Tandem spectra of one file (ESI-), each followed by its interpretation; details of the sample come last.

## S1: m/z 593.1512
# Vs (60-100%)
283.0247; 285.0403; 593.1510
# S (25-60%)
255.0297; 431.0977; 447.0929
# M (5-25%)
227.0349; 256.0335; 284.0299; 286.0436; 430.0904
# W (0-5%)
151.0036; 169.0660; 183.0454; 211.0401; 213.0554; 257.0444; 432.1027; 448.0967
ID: C27H30O15, seen as [M-H]-. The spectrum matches Kaempferol-3-O-glucoside-7-O-rhamnoside, CC1OC(Oc2cc(O)c3c(=O)c(OC4OC(CO)C(O)C(O)C4O)c(-c4ccc(O)cc4)oc3c2)C(O)C(O)C1O (MSI level 2). Regioisomers cannot be ruled out by MS2. Belongs to Phenylpropanoids and polyketides > Flavonoids. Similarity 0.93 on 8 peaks. Collision energy 27.5.
Peaks:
m/z 593.1510 C27H29O15- (precursor)
m/z 447.0929 C21H19O11-
m/z 431.0977 C21H19O10-
m/z 430.0904 C21H18O10-•
m/z 285.0403 C15H9O6-

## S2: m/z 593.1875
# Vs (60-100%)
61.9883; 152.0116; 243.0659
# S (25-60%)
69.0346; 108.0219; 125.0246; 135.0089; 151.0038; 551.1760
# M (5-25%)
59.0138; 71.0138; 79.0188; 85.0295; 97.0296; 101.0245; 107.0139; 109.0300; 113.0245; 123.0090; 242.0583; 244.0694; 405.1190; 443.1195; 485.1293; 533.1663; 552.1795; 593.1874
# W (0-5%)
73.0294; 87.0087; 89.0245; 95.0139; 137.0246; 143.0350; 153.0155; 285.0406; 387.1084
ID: The ion is C28H33O14-. (p = 1.00). Collision energy 27.5.
Peaks:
m/z 593.1874 C28H33O14- (precursor)
m/z 551.1760 C26H31O13- (loss of C2H2O)
m/z 533.1663 C26H29O12- (loss of C2H4O2)
m/z 485.1293 C21H25O13-
m/z 443.1195 C19H23O12-
m/z 405.1190 C20H21O9-
m/z 387.1084 C20H19O8-
m/z 243.0659 C14H11O4-
m/z 242.0583 C14H10O4-•
m/z 152.0116 C7H4O4-•
m/z 143.0350 C6H7O4-
m/z 137.0246 C7H5O3-
m/z 125.0246 C6H5O3-
m/z 113.0245 C5H5O3-
m/z 109.0300 C6H5O2-
m/z 108.0219 C6H4O2-•
m/z 101.0245 C4H5O3-
m/z 97.0296 C5H5O2-
m/z 95.0139 C5H3O2-
m/z 85.0295 C4H5O2-
m/z 79.0188 C5H3O-
m/z 71.0138 C3H3O2-
m/z 69.0346 C4H5O-
m/z 59.0138 C2H3O2-

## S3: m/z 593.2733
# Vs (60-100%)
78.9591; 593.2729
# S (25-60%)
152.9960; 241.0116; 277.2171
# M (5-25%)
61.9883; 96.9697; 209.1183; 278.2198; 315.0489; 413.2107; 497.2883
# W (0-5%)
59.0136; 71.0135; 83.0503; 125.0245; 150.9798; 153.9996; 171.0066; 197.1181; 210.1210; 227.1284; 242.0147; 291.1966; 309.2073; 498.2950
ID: Level 3: LPI 18:3 | C27H47O12P | [M-H]-. Collision energy 27.5.
Peaks:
m/z 593.2729 C27H46O12P- (precursor)
m/z 413.2107 C21H34O6P-
m/z 315.0489 C9H16O10P-
m/z 277.2171 C18H29O2-
m/z 241.0116 C6H10O8P-
m/z 227.1284 C12H19O4-
m/z 209.1183 C12H17O3-
m/z 197.1181 C11H17O3-
m/z 152.9960 C3H6O5P-
m/z 96.9697 H2O4P-
m/z 78.9591 O3P-
m/z 59.0136 C2H3O2-

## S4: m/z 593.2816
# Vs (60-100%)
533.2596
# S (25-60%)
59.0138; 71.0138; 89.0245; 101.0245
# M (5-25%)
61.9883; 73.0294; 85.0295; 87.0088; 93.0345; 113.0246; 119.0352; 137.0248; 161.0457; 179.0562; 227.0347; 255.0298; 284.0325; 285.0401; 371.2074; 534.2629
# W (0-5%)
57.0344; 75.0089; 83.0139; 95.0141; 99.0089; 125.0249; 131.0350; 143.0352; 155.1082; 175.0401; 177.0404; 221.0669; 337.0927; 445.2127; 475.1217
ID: The ion is C27H45O14-. (p = 0.95). Collision energy 27.5.
Peaks:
m/z 533.2596 C25H41O12- (loss of C2H4O2)
m/z 371.2074 C19H31O7-
m/z 285.0401 C15H9O6-
m/z 284.0325 C15H8O6-•
m/z 227.0347 C13H7O4-
m/z 179.0562 C6H11O6-
m/z 161.0457 C6H9O5-
m/z 155.1082 C9H15O2-
m/z 143.0352 C6H7O4-
m/z 137.0248 C7H5O3-
m/z 119.0352 C4H7O4-
m/z 113.0246 C5H5O3-
m/z 101.0245 C4H5O3-
m/z 99.0089 C4H3O3-
m/z 93.0345 C6H5O-
m/z 89.0245 C3H5O3-
m/z 87.0088 C3H3O3-
m/z 85.0295 C4H5O2-
m/z 83.0139 C4H3O2-
m/z 75.0089 C2H3O3-
m/z 73.0294 C3H5O2-
m/z 71.0138 C3H3O2-
m/z 59.0138 C2H3O2-
m/z 57.0344 C3H5O-

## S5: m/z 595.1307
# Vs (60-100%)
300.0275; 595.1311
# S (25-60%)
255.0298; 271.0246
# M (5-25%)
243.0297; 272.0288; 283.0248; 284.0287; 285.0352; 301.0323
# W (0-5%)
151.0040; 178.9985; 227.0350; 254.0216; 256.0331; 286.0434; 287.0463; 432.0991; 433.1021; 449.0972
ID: C26H27O16-; most likely C26H28O16 as [M-H]-. No structure assigned. Likely class: Flavonoids. (p = 0.98). Collision energy 27.5.
Candidates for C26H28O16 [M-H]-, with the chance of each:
Quercetin 3-sambubioside, O=c1c(OC2OC(CO)C(O)C(O)C2OC2OCC(O)C(O)C2O)c(-c2ccc(O)c(O)c2)oc2cc(O)cc(O)c12 0.20
O=c1c(OC2OC(CO)C(O)C(O)C2OC2OC(CO)C(O)C2O)c(-c2ccc(O)c(O)c2)oc2cc(O)cc(O)c12 0.10
O=c1c(OC2OC(CO)C(O)C2OC2OC(CO)C(O)C(O)C2O)c(-c2ccc(O)c(O)c2)oc2cc(O)cc(O)c12 0.04
something else 0.66
Peaks:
m/z 595.1311 C26H27O16- (precursor)
m/z 300.0275 C15H8O7-•
m/z 243.0297 C13H7O5-

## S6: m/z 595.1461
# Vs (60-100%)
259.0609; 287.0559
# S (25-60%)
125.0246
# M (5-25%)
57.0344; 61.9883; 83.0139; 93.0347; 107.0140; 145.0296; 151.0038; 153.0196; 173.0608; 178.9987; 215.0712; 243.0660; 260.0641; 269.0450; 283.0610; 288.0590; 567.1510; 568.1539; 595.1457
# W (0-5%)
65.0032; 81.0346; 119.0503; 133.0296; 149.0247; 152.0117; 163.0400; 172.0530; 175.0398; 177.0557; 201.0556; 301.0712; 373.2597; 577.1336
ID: The ion is C30H27O13-. Likely class: Flavonoids. (p = 1.00). Collision energy 27.5.
Peaks:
m/z 595.1457 C30H27O13- (precursor)
m/z 577.1336 C30H25O12- (loss of H2O)
m/z 567.1510 C29H27O12- (loss of CO)
m/z 301.0712 C16H13O6-
m/z 287.0559 C15H11O6-
m/z 283.0610 C16H11O5-
m/z 269.0450 C15H9O5-
m/z 259.0609 C14H11O5-
m/z 243.0660 C14H11O4-
m/z 215.0712 C13H11O3-
m/z 173.0608 C11H9O2-
m/z 153.0196 C7H5O4-
m/z 145.0296 C9H5O2-
m/z 125.0246 C6H5O3-
m/z 93.0347 C6H5O-
m/z 83.0139 C4H3O2-
m/z 81.0346 C5H5O-
m/z 57.0344 C3H5O-

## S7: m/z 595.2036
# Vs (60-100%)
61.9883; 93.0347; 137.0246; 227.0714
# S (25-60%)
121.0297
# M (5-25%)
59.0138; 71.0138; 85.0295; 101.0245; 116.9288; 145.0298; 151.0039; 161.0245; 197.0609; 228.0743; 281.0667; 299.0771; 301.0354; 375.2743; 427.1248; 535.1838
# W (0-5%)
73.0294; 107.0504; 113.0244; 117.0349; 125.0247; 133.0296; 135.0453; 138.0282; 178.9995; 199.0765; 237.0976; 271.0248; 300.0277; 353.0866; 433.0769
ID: The ion is C28H35O14-. (p = 0.99). Collision energy 27.5.
Peaks:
m/z 535.1838 C26H31O12- (loss of C2H4O2)
m/z 427.1248 C19H23O11-
m/z 301.0354 C15H9O7-
m/z 299.0771 C13H15O8-
m/z 281.0667 C13H13O7-
m/z 227.0714 C14H11O3-
m/z 199.0765 C13H11O2-
m/z 197.0609 C13H9O2-
m/z 161.0245 C9H5O3-
m/z 145.0298 C9H5O2-
m/z 137.0246 C7H5O3-
m/z 125.0247 C6H5O3-
m/z 121.0297 C7H5O2-
m/z 101.0245 C4H5O3-
m/z 93.0347 C6H5O-
m/z 85.0295 C4H5O2-
m/z 73.0294 C3H5O2-
m/z 71.0138 C3H3O2-
m/z 59.0138 C2H3O2-

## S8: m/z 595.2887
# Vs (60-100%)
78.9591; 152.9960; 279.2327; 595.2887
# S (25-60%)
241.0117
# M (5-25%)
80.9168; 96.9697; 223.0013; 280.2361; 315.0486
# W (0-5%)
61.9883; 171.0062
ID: Lipid: LPI 18:2 (C27H49O12P, [M-H]-). Collision energy 27.5.
Peaks:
m/z 595.2887 C27H48O12P- (precursor)
m/z 315.0486 C9H16O10P-
m/z 279.2327 C18H31O2-
m/z 241.0117 C6H10O8P-
m/z 223.0013 C6H8O7P-
m/z 152.9960 C3H6O5P-
m/z 96.9697 H2O4P-
m/z 78.9591 O3P-

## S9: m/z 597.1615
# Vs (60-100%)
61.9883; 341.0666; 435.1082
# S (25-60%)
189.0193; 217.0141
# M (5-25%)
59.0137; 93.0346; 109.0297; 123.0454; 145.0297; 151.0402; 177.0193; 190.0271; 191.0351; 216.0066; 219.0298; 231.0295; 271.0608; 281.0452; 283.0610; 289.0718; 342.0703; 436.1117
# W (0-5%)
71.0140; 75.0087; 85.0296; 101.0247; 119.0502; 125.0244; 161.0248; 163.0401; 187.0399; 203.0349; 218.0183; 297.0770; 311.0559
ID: The ion is C30H29O13-. (p = 0.95). Collision energy 27.5.
Peaks:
m/z 435.1082 C24H19O8-
m/z 341.0666 C18H13O7-
m/z 311.0559 C17H11O6-
m/z 297.0770 C17H13O5-
m/z 289.0718 C15H13O6-
m/z 283.0610 C16H11O5-
m/z 281.0452 C16H9O5-
m/z 271.0608 C15H11O5-
m/z 231.0295 C12H7O5-
m/z 219.0298 C11H7O5-
m/z 191.0351 C10H7O4-
m/z 177.0193 C9H5O4-
m/z 151.0402 C8H7O3-
m/z 145.0297 C9H5O2-
m/z 123.0454 C7H7O2-
m/z 109.0297 C6H5O2-
m/z 93.0346 C6H5O-
m/z 71.0140 C3H3O2-
m/z 59.0137 C2H3O2-

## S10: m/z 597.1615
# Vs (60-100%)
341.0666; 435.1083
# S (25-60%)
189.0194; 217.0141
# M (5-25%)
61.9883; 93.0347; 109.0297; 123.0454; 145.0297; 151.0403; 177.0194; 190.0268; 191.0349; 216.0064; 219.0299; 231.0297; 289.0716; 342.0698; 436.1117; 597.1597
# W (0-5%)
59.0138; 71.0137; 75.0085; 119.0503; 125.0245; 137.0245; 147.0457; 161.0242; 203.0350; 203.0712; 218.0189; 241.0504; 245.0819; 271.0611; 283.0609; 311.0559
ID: The ion is C30H29O13-. (p = 0.95). Collision energy 27.5.
Peaks:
m/z 597.1597 C30H29O13- (precursor)
m/z 435.1083 C24H19O8-
m/z 341.0666 C18H13O7-
m/z 311.0559 C17H11O6-
m/z 289.0716 C15H13O6-
m/z 231.0297 C12H7O5-
m/z 219.0299 C11H7O5-
m/z 191.0349 C10H7O4-
m/z 177.0194 C9H5O4-
m/z 151.0403 C8H7O3-
m/z 145.0297 C9H5O2-
m/z 137.0245 C7H5O3-
m/z 123.0454 C7H7O2-
m/z 109.0297 C6H5O2-
m/z 93.0347 C6H5O-

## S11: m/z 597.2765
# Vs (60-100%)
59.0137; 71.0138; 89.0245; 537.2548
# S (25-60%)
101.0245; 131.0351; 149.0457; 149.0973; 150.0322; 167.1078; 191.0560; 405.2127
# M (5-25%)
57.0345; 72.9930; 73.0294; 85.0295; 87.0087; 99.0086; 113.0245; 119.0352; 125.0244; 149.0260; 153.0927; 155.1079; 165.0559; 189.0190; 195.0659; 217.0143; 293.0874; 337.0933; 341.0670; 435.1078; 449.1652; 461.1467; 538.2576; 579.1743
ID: The ion is C26H45O15-. (p = 0.99). Collision energy 27.5.
Peaks:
m/z 537.2548 C24H41O13- (loss of C2H4O2)
m/z 449.1652 C19H29O12-
m/z 405.2127 C19H33O9-
m/z 293.0874 C11H17O9-
m/z 195.0659 C10H11O4-
m/z 191.0560 C7H11O6-
m/z 167.1078 C10H15O2-
m/z 165.0559 C9H9O3-
m/z 155.1079 C9H15O2-
m/z 153.0927 C9H13O2-
m/z 150.0322 C8H6O3-•
m/z 149.0973 C10H13O-
m/z 149.0457 C5H9O5-
m/z 131.0351 C5H7O4-
m/z 125.0244 C6H5O3-
m/z 119.0352 C4H7O4-
m/z 113.0245 C5H5O3-
m/z 101.0245 C4H5O3-
m/z 99.0086 C4H3O3-
m/z 89.0245 C3H5O3-
m/z 87.0087 C3H3O3-
m/z 85.0295 C4H5O2-
m/z 73.0294 C3H5O2-
m/z 72.9930 C2HO3-
m/z 71.0138 C3H3O2-
m/z 59.0137 C2H3O2-
m/z 57.0345 C3H5O-

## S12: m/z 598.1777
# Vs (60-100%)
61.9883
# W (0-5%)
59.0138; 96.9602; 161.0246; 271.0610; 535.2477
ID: Level 4: C26H32NO15-. Collision energy 27.5.

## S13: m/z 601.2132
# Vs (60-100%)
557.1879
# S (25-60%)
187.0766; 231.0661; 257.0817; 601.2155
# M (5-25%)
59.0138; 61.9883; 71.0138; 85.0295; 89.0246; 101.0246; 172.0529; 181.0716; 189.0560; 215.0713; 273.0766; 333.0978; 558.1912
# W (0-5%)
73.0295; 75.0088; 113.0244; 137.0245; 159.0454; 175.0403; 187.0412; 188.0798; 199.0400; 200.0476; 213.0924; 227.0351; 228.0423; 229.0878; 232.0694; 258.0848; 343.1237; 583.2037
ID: C27H37O15-; most likely C27H38O15 as [M-H]-. No structure assigned. (p = 0.93). Collision energy 27.5.
Peaks:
m/z 601.2155 C27H37O15- (precursor)
m/z 557.1879 C25H33O14- (loss of C2H4O)
m/z 343.1237 C12H23O11-
m/z 333.0978 C17H17O7-
m/z 273.0766 C15H13O5-
m/z 257.0817 C15H13O4-
m/z 231.0661 C13H11O4-
m/z 227.0351 C13H7O4-
m/z 215.0713 C13H11O3-
m/z 213.0924 C14H13O2-
m/z 189.0560 C11H9O3-
m/z 187.0766 C12H11O2-
m/z 181.0716 C6H13O6-
m/z 175.0403 C10H7O3-
m/z 113.0244 C5H5O3-
m/z 101.0246 C4H5O3-
m/z 89.0246 C3H5O3-
m/z 85.0295 C4H5O2-
m/z 75.0088 C2H3O3-
m/z 71.0138 C3H3O2-
m/z 59.0138 C2H3O2-

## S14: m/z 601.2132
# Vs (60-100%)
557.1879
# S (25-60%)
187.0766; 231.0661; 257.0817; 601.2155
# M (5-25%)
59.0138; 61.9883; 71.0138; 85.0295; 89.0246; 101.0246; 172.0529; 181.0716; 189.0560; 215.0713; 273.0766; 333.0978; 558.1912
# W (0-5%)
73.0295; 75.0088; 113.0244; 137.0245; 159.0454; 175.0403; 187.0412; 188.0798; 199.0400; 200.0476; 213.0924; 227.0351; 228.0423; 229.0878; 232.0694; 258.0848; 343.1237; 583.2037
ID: C27H37O15-; most likely C27H38O15 as [M-H]-. No structure assigned. (p = 0.93). Collision energy 27.5.
Peaks:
m/z 601.2155 C27H37O15- (precursor)
m/z 557.1879 C25H33O14- (loss of C2H4O)
m/z 343.1237 C12H23O11-
m/z 333.0978 C17H17O7-
m/z 273.0766 C15H13O5-
m/z 257.0817 C15H13O4-
m/z 231.0661 C13H11O4-
m/z 227.0351 C13H7O4-
m/z 215.0713 C13H11O3-
m/z 213.0924 C14H13O2-
m/z 189.0560 C11H9O3-
m/z 187.0766 C12H11O2-
m/z 181.0716 C6H13O6-
m/z 175.0403 C10H7O3-
m/z 113.0244 C5H5O3-
m/z 101.0246 C4H5O3-
m/z 89.0246 C3H5O3-
m/z 85.0295 C4H5O2-
m/z 75.0088 C2H3O3-
m/z 71.0138 C3H3O2-
m/z 59.0138 C2H3O2-

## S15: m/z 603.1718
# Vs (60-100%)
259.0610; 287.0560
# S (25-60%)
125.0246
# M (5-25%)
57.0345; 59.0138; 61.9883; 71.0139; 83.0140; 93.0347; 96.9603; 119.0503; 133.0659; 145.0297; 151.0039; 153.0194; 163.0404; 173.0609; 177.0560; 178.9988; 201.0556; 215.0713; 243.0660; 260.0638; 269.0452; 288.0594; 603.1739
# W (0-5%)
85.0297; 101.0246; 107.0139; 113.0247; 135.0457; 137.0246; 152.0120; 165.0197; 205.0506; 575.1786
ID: Best ion formula, uncertain: C29H31O14-. (p = 0.87). Collision energy 27.5.
Peaks:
m/z 603.1739 C29H31O14- (precursor)
m/z 575.1786 C28H31O13- (loss of CO)
m/z 287.0560 C15H11O6-
m/z 269.0452 C15H9O5-
m/z 259.0610 C14H11O5-
m/z 243.0660 C14H11O4-
m/z 215.0713 C13H11O3-
m/z 205.0506 C11H9O4-
m/z 201.0556 C12H9O3-
m/z 177.0560 C10H9O3-
m/z 173.0609 C11H9O2-
m/z 165.0197 C8H5O4-
m/z 163.0404 C9H7O3-
m/z 153.0194 C7H5O4-
m/z 145.0297 C9H5O2-
m/z 137.0246 C7H5O3-
m/z 133.0659 C9H9O-
m/z 125.0246 C6H5O3-
m/z 119.0503 C8H7O-
m/z 101.0246 C4H5O3-
m/z 93.0347 C6H5O-
m/z 85.0297 C4H5O2-
m/z 83.0140 C4H3O2-
m/z 71.0139 C3H3O2-
m/z 59.0138 C2H3O2-
m/z 57.0345 C3H5O-

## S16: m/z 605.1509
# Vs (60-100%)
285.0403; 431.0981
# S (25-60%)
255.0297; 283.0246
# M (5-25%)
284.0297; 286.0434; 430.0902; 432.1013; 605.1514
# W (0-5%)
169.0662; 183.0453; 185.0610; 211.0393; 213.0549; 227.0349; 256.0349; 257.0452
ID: C28H29O15-; most likely C28H30O15 as [M-H]-. No structure assigned. Likely class: Flavonoids. (p = 0.98). Collision energy 27.5.
Candidates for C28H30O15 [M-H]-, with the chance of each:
CC(=O)OCC1OC(Oc2c(-c3ccc(O)cc3)oc3cc(OC4OC(C)C(O)C(O)C4O)cc(O)c3c2=O)C(O)C1O 0.06
CC(=O)OC1C(CO)OC(Oc2c(-c3ccc(O)cc3)oc3cc(OC4OC(C)C(O)C(O)C4O)cc(O)c3c2=O)C1O 0.05
CC(=O)OCC1(O)COC(Oc2c(-c3ccc(O)cc3)oc3cc(OC4OC(C)C(O)C(O)C4O)cc(O)c3c2=O)C1O 0.04
something else 0.85
Peaks:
m/z 605.1514 C28H29O15- (precursor)
m/z 431.0981 C21H19O10-
m/z 430.0902 C21H18O10-•
m/z 285.0403 C15H9O6-
m/z 227.0349 C13H7O4-

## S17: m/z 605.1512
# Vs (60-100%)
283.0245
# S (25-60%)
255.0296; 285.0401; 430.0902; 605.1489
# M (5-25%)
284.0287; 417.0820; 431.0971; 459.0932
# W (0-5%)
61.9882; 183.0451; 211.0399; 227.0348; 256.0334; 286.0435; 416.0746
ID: C28H29O15-; most likely C28H30O15 as [M-H]-. No structure assigned. Likely class: Flavonoids. (p = 1.00). Collision energy 27.5.
Candidates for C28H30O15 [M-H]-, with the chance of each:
CC(=O)OCC1OC(Oc2c(-c3ccc(O)cc3)oc3cc(OC4OC(C)C(O)C(O)C4O)cc(O)c3c2=O)C(O)C1O 0.06
CC(=O)OC1C(CO)OC(Oc2c(-c3ccc(O)cc3)oc3cc(OC4OC(C)C(O)C(O)C4O)cc(O)c3c2=O)C1O 0.05
CC(=O)OCC1(O)COC(Oc2c(-c3ccc(O)cc3)oc3cc(OC4OC(C)C(O)C(O)C4O)cc(O)c3c2=O)C1O 0.04
something else 0.85
Peaks:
m/z 605.1489 C28H29O15- (precursor)
m/z 459.0932 C22H19O11-
m/z 431.0971 C21H19O10-
m/z 430.0902 C21H18O10-•
m/z 417.0820 C20H17O10-
m/z 285.0401 C15H9O6-
m/z 227.0348 C13H7O4-

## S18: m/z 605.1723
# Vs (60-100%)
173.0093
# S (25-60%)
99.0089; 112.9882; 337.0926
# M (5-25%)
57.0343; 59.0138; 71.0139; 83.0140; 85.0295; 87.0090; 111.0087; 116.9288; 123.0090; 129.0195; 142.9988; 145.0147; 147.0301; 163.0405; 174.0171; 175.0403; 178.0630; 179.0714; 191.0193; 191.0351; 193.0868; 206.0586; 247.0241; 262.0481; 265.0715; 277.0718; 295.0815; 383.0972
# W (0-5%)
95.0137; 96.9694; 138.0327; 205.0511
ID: The ion is best explained as C25H33O17-. Collision energy 27.5.
Peaks:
m/z 383.0972 C17H19O10-
m/z 337.0926 C16H17O8-
m/z 295.0815 C14H15O7-
m/z 277.0718 C14H13O6-
m/z 265.0715 C13H13O6-
m/z 262.0481 C13H10O6-•
m/z 247.0241 C12H7O6-
m/z 205.0511 C11H9O4-
m/z 193.0868 C11H13O3-
m/z 191.0351 C10H7O4-
m/z 191.0193 C6H7O7-
m/z 179.0714 C10H11O3-
m/z 178.0630 C10H10O3-•
m/z 175.0403 C10H7O3-
m/z 174.0171 C6H6O6-•
m/z 173.0093 C6H5O6-
m/z 163.0405 C9H7O3-
m/z 147.0301 C5H7O5-
m/z 145.0147 C5H5O5-
m/z 142.9988 C5H3O5-
m/z 129.0195 C5H5O4-
m/z 112.9882 C4HO4-
m/z 111.0087 C5H3O3-
m/z 99.0089 C4H3O3-
m/z 87.0090 C3H3O3-
m/z 85.0295 C4H5O2-
m/z 83.0140 C4H3O2-
m/z 71.0139 C3H3O2-
m/z 59.0138 C2H3O2-
m/z 57.0343 C3H5O-
